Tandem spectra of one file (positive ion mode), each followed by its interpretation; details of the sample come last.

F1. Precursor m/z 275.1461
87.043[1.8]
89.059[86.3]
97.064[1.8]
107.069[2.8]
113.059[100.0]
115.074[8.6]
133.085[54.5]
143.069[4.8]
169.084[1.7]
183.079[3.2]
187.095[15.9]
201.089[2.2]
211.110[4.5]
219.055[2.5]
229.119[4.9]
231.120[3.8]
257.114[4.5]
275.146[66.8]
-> Ion formula C13H23O6+; adduct and structure open. Estimated probability 0.94. RT 2.9 min.
Peak formulas, by exact mass: 89.059: C4H9O2+; 113.059: C6H9O2+; 115.074: C6H11O2+; 133.085: C6H13O3+; 143.069: C7H11O3+; 187.095: C9H15O4+ (loss of C4H8O2); 275.146: C13H23O6+ precursor

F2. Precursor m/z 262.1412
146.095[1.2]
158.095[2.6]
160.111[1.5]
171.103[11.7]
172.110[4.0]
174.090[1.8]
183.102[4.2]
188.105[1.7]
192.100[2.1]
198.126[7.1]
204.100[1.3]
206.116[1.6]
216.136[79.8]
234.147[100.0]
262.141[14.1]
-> Ion C15H20NO3+, likely [M+H]+ of C15H19NO3; structure open. Estimated probability 0.87. RT 3.1 min.
Peak formulas, by exact mass: 171.103: C12H13N+•; 198.126: C14H16N+ (loss of CH2O2 + H2O); 216.136: C14H18NO+ (loss of CH2O2); 234.147: C14H20NO2+ (loss of CO); 262.141: C15H20NO3+ precursor

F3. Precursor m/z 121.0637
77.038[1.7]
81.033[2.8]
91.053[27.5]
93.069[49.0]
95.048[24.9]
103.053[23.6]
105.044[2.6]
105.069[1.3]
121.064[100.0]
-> Ion formula C8H9O+; adduct and structure open. Estimated probability 1.00. RT 2.6 min.
Peak formulas, by exact mass: 81.033: C5H5O+ (loss of C3H4); 91.053: C7H7+ (loss of CH2O); 93.069: C7H9+ (loss of CO); 95.048: C6H7O+ (loss of C2H2); 103.053: C8H7+ (loss of H2O); 121.064: C8H9O+ precursor

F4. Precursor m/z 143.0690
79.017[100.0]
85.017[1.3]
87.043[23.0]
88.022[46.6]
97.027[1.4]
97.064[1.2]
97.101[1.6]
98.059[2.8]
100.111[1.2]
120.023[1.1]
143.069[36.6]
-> Ion formula C7H11O3+; adduct and structure open. Estimated probability 0.98. RT 2.7 min.
Ranked candidates for C7H10O3 [M+H]+: 0.08 Glycidyl methacrylate, C=C(C)C(=O)OCC1CO1; 0.04 Diallyl carbonate, C=CCOC(=O)OCC=C; 0.88 other
Peak formulas, by exact mass: 79.017: C5H3O+ (loss of C2H8O2); 87.043: C4H7O2+ (loss of C3H4O); 143.069: C7H11O3+ precursor

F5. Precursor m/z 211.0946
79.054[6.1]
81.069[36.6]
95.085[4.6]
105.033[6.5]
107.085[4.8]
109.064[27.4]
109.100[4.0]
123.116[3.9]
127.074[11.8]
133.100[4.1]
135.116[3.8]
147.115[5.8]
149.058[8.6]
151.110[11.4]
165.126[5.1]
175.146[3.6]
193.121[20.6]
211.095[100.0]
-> Ion C11H15O4+, likely [M+H]+ of C11H14O4; structure open. Estimated probability 0.92. RT 3.2 min.
Ranked candidates for C11H14O4 [M+H]+: 0.19 2-(2-Hydroxyethoxy)ethyl benzoate, O=C(OCCOCCO)c1ccccc1; 0.81 other
Peak formulas, by exact mass: 79.054: C6H7+; 81.069: C6H9+; 95.085: C7H11+; 105.033: C7H5O+; 107.085: C8H11+; 109.064: C7H9O+; 109.100: C8H13+; 123.116: C9H15+ (loss of C2O4); 127.074: C7H11O2+ (loss of C4H4O2); 133.100: C10H13+ (loss of CH2O4); 149.058: C9H9O2+ (loss of C2H6O2); 211.095: C11H15O4+ precursor

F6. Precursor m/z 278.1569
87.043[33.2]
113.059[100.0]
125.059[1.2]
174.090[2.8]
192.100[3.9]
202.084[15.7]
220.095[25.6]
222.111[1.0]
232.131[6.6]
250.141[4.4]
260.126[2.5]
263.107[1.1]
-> Ion C12H24NO6+, likely [M+NH4]+ of C12H20O6; structure open. Estimated probability 0.91. RT 3.1 min.
Ranked candidates for C12H20O6 [M+NH4]+: 0.15 2-[2-(2-acetyloxyethoxy)ethoxy]ethyl 2-methylprop-2-enoate, C=C(C)C(=O)OCCOCCOCCOC(C)=O (in silico); 0.85 other
Peak formulas, by exact mass: 87.043: C4H7O2+; 113.059: C6H9O2+

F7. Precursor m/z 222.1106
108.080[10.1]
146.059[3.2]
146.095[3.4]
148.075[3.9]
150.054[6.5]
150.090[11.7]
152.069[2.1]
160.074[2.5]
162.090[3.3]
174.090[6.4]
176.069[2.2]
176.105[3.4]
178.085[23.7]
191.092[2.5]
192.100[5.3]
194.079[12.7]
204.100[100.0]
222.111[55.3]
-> Ion C12H16NO3+, likely [M+H]+ of C12H15NO3; structure open. Estimated probability 0.74. RT 3.2 min.
Peak formulas, by exact mass: 108.080: C7H10N+; 150.054: C8H8NO2+ (loss of C4H8O); 150.090: C9H12NO+ (loss of C3H4O2); 174.090: C11H12NO+ (loss of CH4O2); 178.085: C10H12NO2+ (loss of C2H4O); 192.100: C11H14NO2+ (loss of CH2O); 194.079: C10H12NO3+ (loss of C2H4); 204.100: C12H14NO2+ (loss of H2O); 222.111: C12H16NO3+ precursor

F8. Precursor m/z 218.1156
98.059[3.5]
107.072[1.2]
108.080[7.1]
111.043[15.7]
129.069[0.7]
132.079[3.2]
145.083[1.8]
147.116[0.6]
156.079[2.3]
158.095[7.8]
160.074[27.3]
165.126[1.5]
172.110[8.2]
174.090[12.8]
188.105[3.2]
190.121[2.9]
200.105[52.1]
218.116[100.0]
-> Ion C13H16NO2+, likely [M+H]+ of C13H15NO2; structure open. Estimated probability 0.92. RT 2.9 min.
Peak formulas, by exact mass: 98.059: C5H8NO+; 108.080: C7H10N+; 111.043: C6H7O2+; 132.079: C9H10N+ (loss of C4H6O2); 156.079: C11H10N+ (loss of C2H6O2); 158.095: C11H12N+ (loss of C2H4O2); 160.074: C10H10NO+ (loss of C3H6O); 172.110: C12H14N+ (loss of CH2O2); 174.090: C11H12NO+ (loss of C2H4O); 188.105: C12H14NO+ (loss of CH2O); 190.121: C12H16NO+ (loss of CO); 200.105: C13H14NO+ (loss of H2O); 218.116: C13H16NO2+ precursor

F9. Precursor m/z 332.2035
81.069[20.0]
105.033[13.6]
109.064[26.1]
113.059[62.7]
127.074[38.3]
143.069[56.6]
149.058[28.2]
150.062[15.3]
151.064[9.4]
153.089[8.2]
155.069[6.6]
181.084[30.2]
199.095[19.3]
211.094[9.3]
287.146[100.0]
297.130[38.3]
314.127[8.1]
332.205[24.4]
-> Ion C16H30NO6+, likely [M+NH4]+ of C16H26O6; structure open. Estimated probability 0.93. RT 3.3 min.
Peak formulas, by exact mass: 81.069: C6H9+; 105.033: C7H5O+; 109.064: C7H9O+; 113.059: C6H9O2+; 127.074: C7H11O2+; 143.069: C7H11O3+; 149.058: C9H9O2+; 153.089: C9H13O2+; 155.069: C8H11O3+; 181.084: C10H13O3+; 199.095: C10H15O4+; 287.146: C14H23O6+ (loss of C2H7N); 332.205: C16H30NO6+ precursor

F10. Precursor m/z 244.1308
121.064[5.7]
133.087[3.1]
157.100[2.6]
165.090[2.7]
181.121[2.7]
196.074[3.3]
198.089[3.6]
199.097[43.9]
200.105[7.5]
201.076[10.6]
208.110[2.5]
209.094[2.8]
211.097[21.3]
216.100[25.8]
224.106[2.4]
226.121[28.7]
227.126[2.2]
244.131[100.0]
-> Ion formula C15H18NO2+; adduct and structure open. Estimated probability 1.00. RT 2.9 min.
Peak formulas, by exact mass: 121.064: C8H9O+; 157.100: C12H13+ (loss of C3H5NO2); 165.090: C10H13O2+ (loss of C5H5N); 196.074: C13H10NO+ (loss of C2H8O); 198.089: C13H12NO+ (loss of C2H6O); 199.097: C13H13NO+•; 200.105: C13H14NO+ (loss of C2H4O); 201.076: C12H11NO2+•; 208.110: C15H14N+ (loss of 2 H2O); 209.094: C15H13O+ (loss of H2O + NH3); 211.097: C14H13NO+•; 216.100: C13H14NO2+ (loss of C2H4); 226.121: C15H16NO+ (loss of H2O); 244.131: C15H18NO2+ precursor

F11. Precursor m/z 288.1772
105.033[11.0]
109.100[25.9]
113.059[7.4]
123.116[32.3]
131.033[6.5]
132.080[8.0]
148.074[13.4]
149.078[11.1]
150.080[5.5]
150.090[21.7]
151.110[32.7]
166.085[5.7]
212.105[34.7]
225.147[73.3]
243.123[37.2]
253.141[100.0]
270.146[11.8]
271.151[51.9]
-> Ion formula C14H26NO5+; adduct and structure open. Estimated probability 1.00. RT 3.1 min.
Peak formulas, by exact mass: 105.033: C7H5O+; 109.100: C8H13+; 113.059: C6H9O2+; 123.116: C9H15+; 131.033: C5H7O4+; 150.090: C9H12NO+; 151.110: C10H15O+; 225.147: C13H21O3+ (loss of CH5NO2); 253.141: C14H21O4+ (loss of H2O + NH3); 271.151: C14H23O5+ (loss of NH3)

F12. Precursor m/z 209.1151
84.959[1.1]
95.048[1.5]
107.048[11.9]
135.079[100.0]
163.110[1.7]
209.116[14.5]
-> Ion formula C12H17O3+; adduct and structure open. Estimated probability 0.99. RT 2.9 min.
Peak formulas, by exact mass: 107.048: C7H7O+; 135.079: C9H11O+ (loss of C3H6O2); 209.116: C12H17O3+ precursor

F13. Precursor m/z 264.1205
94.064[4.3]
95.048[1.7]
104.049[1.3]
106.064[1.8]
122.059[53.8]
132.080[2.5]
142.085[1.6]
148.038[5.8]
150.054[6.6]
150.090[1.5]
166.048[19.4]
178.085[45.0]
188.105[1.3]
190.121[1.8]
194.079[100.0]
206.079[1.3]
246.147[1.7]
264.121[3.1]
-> Ion formula C14H18NO4+; adduct and structure open. Estimated probability 0.99. RT 3.2 min.
Peak formulas, by exact mass: 94.064: C6H8N+; 122.059: C7H8NO+; 148.038: C8H6NO2+; 150.054: C8H8NO2+; 166.048: C8H8NO3+ (loss of C6H10O); 178.085: C10H12NO2+ (loss of C4H6O2); 194.079: C10H12NO3+ (loss of C4H6O); 264.121: C14H18NO4+ precursor

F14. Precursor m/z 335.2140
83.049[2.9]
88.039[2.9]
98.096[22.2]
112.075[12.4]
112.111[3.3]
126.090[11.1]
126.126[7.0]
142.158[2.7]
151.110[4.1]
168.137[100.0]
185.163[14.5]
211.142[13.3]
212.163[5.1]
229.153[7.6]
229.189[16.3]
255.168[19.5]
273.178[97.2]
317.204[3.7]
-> Ion C15H31N2O6+, likely [M+H]+ of C15H30N2O6; structure open. Likely class: Carboxylic acids and derivatives. Estimated probability 1.00. RT 2.7 min.
Ranked candidates for C15H30N2O6 [M+H]+: 0.19 CC(CCNC(=O)OCCO)CC(C)(C)CNC(=O)OCCO; 0.11 CC(CNC(=O)OCCO)CC(C)(C)CCNC(=O)OCCO; 0.04 O=C(NCCCCCCCCCNC(=O)OCCO)OCCO (in silico); 0.66 other
Peak formulas, by exact mass: 98.096: C6H12N+; 112.075: C6H10NO+; 126.090: C7H12NO+; 126.126: C8H16N+; 151.110: C10H15O+; 168.137: C10H18NO+; 185.163: C10H21N2O+; 212.163: C12H22NO2+; 229.153: C11H21N2O3+; 229.189: C12H25N2O2+; 255.168: C13H23N2O3+ (loss of C2H8O3); 273.178: C13H25N2O4+ (loss of C2H6O2)

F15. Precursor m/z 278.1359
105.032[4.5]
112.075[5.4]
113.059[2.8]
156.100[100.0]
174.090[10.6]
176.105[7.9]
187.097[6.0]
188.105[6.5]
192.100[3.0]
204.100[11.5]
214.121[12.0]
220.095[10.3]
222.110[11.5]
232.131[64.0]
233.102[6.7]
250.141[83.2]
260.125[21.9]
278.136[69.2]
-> Ion C15H20NO4+, likely [M+H]+ of C15H19NO4; structure open. Estimated probability 0.92. RT 3.0 min.
Peak formulas, by exact mass: 105.032: C7H5O+; 112.075: C6H10NO+; 156.100: C8H14NO2+; 174.090: C11H12NO+; 176.105: C11H14NO+; 188.105: C12H14NO+ (loss of C3H6O3); 204.100: C12H14NO2+ (loss of C3H6O2); 214.121: C14H16NO+ (loss of CH2O2 + H2O); 220.095: C12H14NO3+ (loss of C3H6O); 222.110: C12H16NO3+ (loss of C3H4O); 232.131: C14H18NO2+ (loss of CH2O2); 250.141: C14H20NO3+ (loss of CO); 260.125: C15H18NO3+ (loss of H2O); 278.136: C15H20NO4+ precursor

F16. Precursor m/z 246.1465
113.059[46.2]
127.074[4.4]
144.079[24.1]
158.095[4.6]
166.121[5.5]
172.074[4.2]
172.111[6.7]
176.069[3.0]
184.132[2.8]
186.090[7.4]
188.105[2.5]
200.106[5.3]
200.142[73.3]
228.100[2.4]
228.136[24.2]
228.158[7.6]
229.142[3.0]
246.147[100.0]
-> Ion C15H20NO2+, likely [M+H]+ of C15H19NO2; structure open. Estimated probability 0.71. RT 3.0 min.
Ranked candidates for C15H19NO2 [M+H]+: 0.08 Sterostrein M, CC1(C)CC2C(=O)c3cnccc3C(C)(O)C2C1; 0.03 Cc1c(C)c2c(c3c1C(C)CC3C)NC(=O)C2O; 0.89 other
Peak formulas, by exact mass: 113.059: C6H9O2+; 127.074: C7H11O2+; 144.079: C10H10N+; 158.095: C11H12N+ (loss of C4H8O2); 166.121: C10H16NO+ (loss of C5H4O); 172.074: C11H10NO+ (loss of C4H10O); 172.111: C12H14N+ (loss of C3H6O2); 176.069: C10H10NO2+ (loss of C5H10); 186.090: C12H12NO+ (loss of C3H8O); 200.106: C13H14NO+ (loss of C2H6O); 200.142: C14H18N+ (loss of CH2O2); 228.136: C15H18NO+ (loss of H2O); 246.147: C15H20NO2+ precursor

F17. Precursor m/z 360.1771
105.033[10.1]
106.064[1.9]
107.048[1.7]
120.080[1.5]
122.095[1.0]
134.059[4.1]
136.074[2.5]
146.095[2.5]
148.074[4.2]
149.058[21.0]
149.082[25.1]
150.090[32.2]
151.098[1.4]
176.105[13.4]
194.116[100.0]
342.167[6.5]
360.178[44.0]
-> Ion C20H26NO5+, likely [M+H]+ of C20H25NO5; structure open. Likely class: Benzene and substituted derivatives. Estimated probability 0.98. RT 3.0 min.
Peak formulas, by exact mass: 105.033: C7H5O+; 134.059: C8H8NO+; 148.074: C9H10NO+; 149.058: C9H9O2+; 149.082: C9H11NO+•; 150.090: C9H12NO+; 176.105: C11H14NO+; 194.116: C11H16NO2+; 342.167: C20H24NO4+ (loss of H2O); 360.178: C20H26NO5+ precursor

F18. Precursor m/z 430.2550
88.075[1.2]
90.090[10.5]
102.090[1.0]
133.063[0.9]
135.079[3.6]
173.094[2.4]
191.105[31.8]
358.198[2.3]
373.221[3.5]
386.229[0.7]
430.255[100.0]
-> Tentative composition C25H36NO5+. Estimated probability 0.64. RT 3.2 min.
Peak formulas, by exact mass: 90.090: C4H12NO+; 135.079: C9H11O+; 173.094: C12H13O+; 191.105: C12H15O2+; 358.198: C21H28NO4+ (loss of C4H8O); 373.221: C22H31NO4+•; 430.255: C25H36NO5+ precursor

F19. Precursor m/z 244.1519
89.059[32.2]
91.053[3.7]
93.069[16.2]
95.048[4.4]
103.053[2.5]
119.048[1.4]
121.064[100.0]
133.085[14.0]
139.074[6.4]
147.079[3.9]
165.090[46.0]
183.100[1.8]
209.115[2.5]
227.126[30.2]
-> Ion formula C12H22NO4+; adduct and structure open. Likely class: Phenol ethers. Estimated probability 0.99. RT 2.8 min.
Peak formulas, by exact mass: 89.059: C4H9O2+; 93.069: C7H9+; 95.048: C6H7O+; 121.064: C8H9O+; 133.085: C6H13O3+; 139.074: C8H11O2+; 165.090: C10H13O2+ (loss of C2H9NO2); 227.126: C12H19O4+ (loss of NH3)

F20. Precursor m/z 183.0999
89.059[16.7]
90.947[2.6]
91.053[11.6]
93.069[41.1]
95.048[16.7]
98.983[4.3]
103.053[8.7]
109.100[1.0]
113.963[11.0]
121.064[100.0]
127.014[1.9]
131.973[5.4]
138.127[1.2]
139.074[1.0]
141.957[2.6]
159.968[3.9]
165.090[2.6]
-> Ion formula C10H15O3+; adduct and structure open. Estimated probability 1.00. RT 2.6 min.
Peak formulas, by exact mass: 89.059: C4H9O2+ (loss of C6H6O); 91.053: C7H7+ (loss of C3H8O3); 93.069: C7H9+ (loss of C3H6O3); 95.048: C6H7O+ (loss of C4H8O2); 103.053: C8H7+ (loss of C2H8O3); 121.064: C8H9O+ (loss of C2H6O2)

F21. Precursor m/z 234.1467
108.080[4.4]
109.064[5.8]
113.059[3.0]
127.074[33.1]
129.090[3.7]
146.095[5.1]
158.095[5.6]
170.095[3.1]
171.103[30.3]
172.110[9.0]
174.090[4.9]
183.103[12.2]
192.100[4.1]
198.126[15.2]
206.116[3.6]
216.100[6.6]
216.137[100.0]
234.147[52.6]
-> Ion formula C14H20NO2+; adduct and structure open. Estimated probability 0.99. RT 3.1 min.
Peak formulas, by exact mass: 108.080: C7H10N+; 109.064: C7H9O+; 127.074: C7H11O2+; 146.095: C10H12N+ (loss of C4H8O2); 158.095: C11H12N+ (loss of C3H8O2); 171.103: C12H13N+•; 172.110: C12H14N+ (loss of C2H6O2); 174.090: C11H12NO+ (loss of C3H8O); 183.103: C13H13N+•; 192.100: C11H14NO2+ (loss of C3H6); 198.126: C14H16N+ (loss of 2 H2O); 216.137: C14H18NO+ (loss of H2O); 234.147: C14H20NO2+ precursor

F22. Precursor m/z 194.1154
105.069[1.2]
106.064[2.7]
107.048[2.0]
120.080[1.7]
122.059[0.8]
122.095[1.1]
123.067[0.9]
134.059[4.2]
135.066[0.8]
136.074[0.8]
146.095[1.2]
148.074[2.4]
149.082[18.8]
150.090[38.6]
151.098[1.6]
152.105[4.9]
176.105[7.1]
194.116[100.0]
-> Ion formula C11H16NO2+; adduct and structure open. Estimated probability 0.99. RT 3.0 min.
Peak formulas, by exact mass: 106.064: C7H8N+ (loss of C4H8O2); 107.048: C7H7O+ (loss of C4H9NO); 120.080: C8H10N+ (loss of C3H6O2); 134.059: C8H8NO+ (loss of C3H8O); 148.074: C9H10NO+ (loss of C2H6O); 149.082: C9H11NO+•; 150.090: C9H12NO+ (loss of C2H4O); 152.105: C9H14NO+ (loss of C2H2O); 176.105: C11H14NO+ (loss of H2O); 194.116: C11H16NO2+ precursor

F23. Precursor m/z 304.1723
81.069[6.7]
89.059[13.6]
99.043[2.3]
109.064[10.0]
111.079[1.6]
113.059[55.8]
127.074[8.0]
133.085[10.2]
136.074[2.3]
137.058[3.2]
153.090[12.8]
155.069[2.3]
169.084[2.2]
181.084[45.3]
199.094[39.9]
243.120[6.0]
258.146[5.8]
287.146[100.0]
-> Tentative composition C14H26NO6+. Estimated probability 0.62. RT 3.2 min.
Peak formulas, by exact mass: 81.069: C6H9+; 89.059: C4H9O2+; 109.064: C7H9O+; 113.059: C6H9O2+; 127.074: C7H11O2+; 133.085: C6H13O3+; 153.090: C9H13O2+; 199.094: C10H15O4+; 243.120: C12H19O5+ (loss of C2H7NO); 287.146: C14H23O6+ (loss of NH3)

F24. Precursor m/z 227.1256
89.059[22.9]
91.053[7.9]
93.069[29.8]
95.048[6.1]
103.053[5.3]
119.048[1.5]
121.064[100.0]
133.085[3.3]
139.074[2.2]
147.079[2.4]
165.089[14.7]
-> Ion formula C12H19O4+; adduct and structure open. Likely class: Phenol ethers. Estimated probability 1.00. RT 2.8 min.
Peak formulas, by exact mass: 89.059: C4H9O2+; 91.053: C7H7+; 93.069: C7H9+; 95.048: C6H7O+; 103.053: C8H7+; 121.064: C8H9O+; 165.089: C10H13O2+ (loss of C2H6O2)

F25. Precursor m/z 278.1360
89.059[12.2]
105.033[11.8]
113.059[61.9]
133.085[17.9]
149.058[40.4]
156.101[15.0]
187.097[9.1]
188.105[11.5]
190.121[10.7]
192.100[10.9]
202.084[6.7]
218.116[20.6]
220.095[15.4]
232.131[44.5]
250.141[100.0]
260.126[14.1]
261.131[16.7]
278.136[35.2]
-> Ion C15H20NO4+, likely [M+H]+ of C15H19NO4; structure open. Estimated probability 0.91. RT 2.6 min.
Peak formulas, by exact mass: 105.033: C7H5O+; 113.059: C6H9O2+; 149.058: C9H9O2+; 156.101: C8H14NO2+; 188.105: C12H14NO+ (loss of C3H6O3); 190.121: C12H16NO+ (loss of C3H4O3); 192.100: C11H14NO2+ (loss of C4H6O2); 202.084: C12H12NO2+ (loss of C3H8O2); 218.116: C13H16NO2+ (loss of C2H4O2); 220.095: C12H14NO3+ (loss of C3H6O); 232.131: C14H18NO2+ (loss of CH2O2); 250.141: C14H20NO3+ (loss of CO); 260.126: C15H18NO3+ (loss of H2O); 278.136: C15H20NO4+ precursor

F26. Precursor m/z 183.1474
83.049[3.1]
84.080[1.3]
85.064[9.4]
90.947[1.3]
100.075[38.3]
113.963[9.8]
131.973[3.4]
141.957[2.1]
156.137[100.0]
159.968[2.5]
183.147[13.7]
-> Ion C10H19N2O+, likely [M+H]+ of C10H18N2O; structure open. Estimated probability 0.95. RT 2.7 min.
Peak formulas, by exact mass: 85.064: C5H9O+ (loss of C5H10N2); 100.075: C5H10NO+ (loss of C5H9N); 156.137: C9H18NO+ (loss of HCN); 183.147: C10H19N2O+ precursor

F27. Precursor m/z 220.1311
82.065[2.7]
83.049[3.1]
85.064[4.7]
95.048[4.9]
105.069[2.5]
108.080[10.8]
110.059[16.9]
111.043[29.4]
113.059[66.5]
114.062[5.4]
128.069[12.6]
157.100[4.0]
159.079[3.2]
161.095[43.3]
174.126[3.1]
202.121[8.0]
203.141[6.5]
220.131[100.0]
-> Ion formula C13H18NO2+; adduct and structure open. Estimated probability 1.00. RT 2.8 min.
Peak formulas, by exact mass: 82.065: C5H8N+; 83.049: C5H7O+; 85.064: C5H9O+; 95.048: C6H7O+; 108.080: C7H10N+; 110.059: C6H8NO+; 111.043: C6H7O2+; 113.059: C6H9O2+; 128.069: C6H10NO2+ (loss of C7H8); 157.100: C12H13+ (loss of CH5NO2); 159.079: C11H11O+ (loss of C2H7NO); 161.095: C11H13O+ (loss of C2H5NO); 174.126: C12H16N+ (loss of CH2O2); 202.121: C13H16NO+ (loss of H2O); 220.131: C13H18NO2+ precursor

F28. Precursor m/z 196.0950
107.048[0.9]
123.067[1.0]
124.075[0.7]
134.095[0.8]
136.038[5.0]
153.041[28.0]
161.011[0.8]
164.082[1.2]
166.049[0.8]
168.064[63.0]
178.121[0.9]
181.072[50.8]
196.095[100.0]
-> Ion C10H14NO3+, likely [M+H]+ of C10H13NO3; structure open. Likely class: Benzene and substituted derivatives. Estimated probability 0.99. RT 3.2 min.
Peak formulas, by exact mass: 136.038: C7H6NO2+ (loss of C3H8O); 153.041: C7H7NO3+•; 168.064: C8H10NO3+ (loss of C2H4); 181.072: C9H11NO3+•; 196.095: C10H14NO3+ precursor

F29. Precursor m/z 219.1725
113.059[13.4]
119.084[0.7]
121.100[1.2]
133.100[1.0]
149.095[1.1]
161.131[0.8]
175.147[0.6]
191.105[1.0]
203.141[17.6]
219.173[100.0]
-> Ion formula C15H23O+; adduct and structure open. Estimated probability 0.98. RT 3.2 min.
Ranked candidates for C15H24O2 [M+H-H2O]+: 0.30 3,5-Di-tert-butyl-4-hydroxybenzyl alcohol, CC(C)(C)c1cc(CO)cc(C(C)(C)C)c1O; 0.70 other
Peak formulas, by exact mass: 119.084: C9H11+; 121.100: C9H13+ (loss of C6H10O); 133.100: C10H13+ (loss of C5H10O); 149.095: C10H13O+ (loss of C5H10); 161.131: C12H17+ (loss of C3H6O); 203.141: C14H19O+ (loss of CH4); 219.173: C15H23O+ precursor

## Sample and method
Species: Homo sapiens
Acquired on: Q Exactive
Study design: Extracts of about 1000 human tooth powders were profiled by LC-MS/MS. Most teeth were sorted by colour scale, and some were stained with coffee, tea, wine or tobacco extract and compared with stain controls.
Extract: methanol-water (1:1)
Method: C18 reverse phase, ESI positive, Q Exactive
Material: tooth powder
Clinical group: no disease reported
Dataset: phase2 1000 teeth
Keywords: Teeth, Stains
Accession: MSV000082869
